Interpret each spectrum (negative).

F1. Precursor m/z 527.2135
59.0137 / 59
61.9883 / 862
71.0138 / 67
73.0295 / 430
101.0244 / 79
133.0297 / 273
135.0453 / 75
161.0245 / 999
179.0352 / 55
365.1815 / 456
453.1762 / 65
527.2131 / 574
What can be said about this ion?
Composition C25H35O12-; not identified further. Class: Fatty Acyls. Collision energy 27.5.
Peaks: 59.0137 C2H3O2-; 71.0138 C3H3O2-; 73.0295 C3H5O2-; 101.0244 C4H5O3-; 133.0297 C8H5O2-; 135.0453 C8H7O2-; 161.0245 C9H5O3-; 179.0352 C9H7O4-; 365.1815 C16H29O9-; 453.1762 C22H29O10-; 527.2131 precursor

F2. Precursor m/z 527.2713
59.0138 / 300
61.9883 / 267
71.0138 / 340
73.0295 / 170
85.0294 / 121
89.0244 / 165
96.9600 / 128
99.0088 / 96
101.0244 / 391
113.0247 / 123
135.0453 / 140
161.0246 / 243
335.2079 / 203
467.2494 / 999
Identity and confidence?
Composition C23H43O13-; not identified further. Class: Fatty Acyls. Collision energy 27.5.
Peaks: 59.0138 C2H3O2-; 71.0138 C3H3O2-; 73.0295 C3H5O2-; 85.0294 C4H5O2-; 89.0244 C3H5O3-; 99.0088 C4H3O3-; 101.0244 C4H5O3-; 113.0247 C5H5O3-; 135.0453 C8H7O2-; 161.0246 C9H5O3-; 335.2079 C16H31O7-; 467.2494 C21H39O11-

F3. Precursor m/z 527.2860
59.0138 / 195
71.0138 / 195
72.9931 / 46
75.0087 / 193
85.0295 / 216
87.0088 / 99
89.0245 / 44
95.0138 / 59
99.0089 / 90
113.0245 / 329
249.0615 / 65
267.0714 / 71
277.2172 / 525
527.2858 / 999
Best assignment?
Ion C27H43O10-, likely [M-H]- of C27H44O10; structure open. Collision energy 27.5.
Peaks: 59.0138 C2H3O2-; 71.0138 C3H3O2-; 72.9931 C2HO3-; 75.0087 C2H3O3-; 85.0295 C4H5O2-; 87.0088 C3H3O3-; 89.0245 C3H5O3-; 95.0138 C5H3O2-; 99.0089 C4H3O3-; 113.0245 C5H5O3-; 249.0615 C9H13O8-; 277.2172 C18H29O2-; 527.2858 precursor
Ranked candidates for C27H44O10 [M-H]-: CCC=CCC=CCC=CCCCCCCCC(=O)OCC(O)COC1OC(C(=O)O)C(O)C(O)C1O (in silico), p=0.15; CCC=CCC=CCC=CCCCCCCCC(=O)OCC(CO)OC1OC(C(=O)O)C(O)C(O)C1O (in silico), p=0.03; other, p=0.82

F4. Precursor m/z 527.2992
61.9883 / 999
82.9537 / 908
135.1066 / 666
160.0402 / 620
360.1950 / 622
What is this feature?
Unknown. Collision energy 27.5.

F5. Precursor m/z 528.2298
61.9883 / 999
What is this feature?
Level 4: C21H38NO14-. Collision energy 27.5.

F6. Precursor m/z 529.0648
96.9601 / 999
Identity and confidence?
No confident match or formula. Collision energy 27.5.

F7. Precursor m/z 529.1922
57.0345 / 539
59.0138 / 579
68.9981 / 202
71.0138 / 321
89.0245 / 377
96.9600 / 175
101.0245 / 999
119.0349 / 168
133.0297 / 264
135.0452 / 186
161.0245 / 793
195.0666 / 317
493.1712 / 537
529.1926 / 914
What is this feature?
Formula only (level 4): ion C24H33O13-; adduct uncertain. Collision energy 27.5.
Peaks: 57.0345 C3H5O-; 59.0138 C2H3O2-; 68.9981 C3HO2-; 71.0138 C3H3O2-; 89.0245 C3H5O3-; 101.0245 C4H5O3-; 119.0349 C4H7O4-; 133.0297 C8H5O2-; 135.0452 C8H7O2-; 161.0245 C9H5O3-; 195.0666 C10H11O4-; 493.1712 C24H29O11-; 529.1926 precursor

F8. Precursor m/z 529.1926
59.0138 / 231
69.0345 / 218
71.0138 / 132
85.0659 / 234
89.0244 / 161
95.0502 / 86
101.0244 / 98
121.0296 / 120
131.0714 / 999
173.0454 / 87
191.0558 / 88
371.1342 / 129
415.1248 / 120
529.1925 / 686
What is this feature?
Ion C24H33O13-, likely [M-H]- of C24H34O13; structure open. Collision energy 27.5.
Peaks: 59.0138 C2H3O2-; 69.0345 C4H5O-; 71.0138 C3H3O2-; 85.0659 C5H9O-; 89.0244 C3H5O3-; 95.0502 C6H7O-; 101.0244 C4H5O3-; 121.0296 C7H5O2-; 131.0714 C6H11O3-; 173.0454 C7H9O5-; 191.0558 C7H11O6-; 415.1248 C18H23O11-; 529.1925 precursor
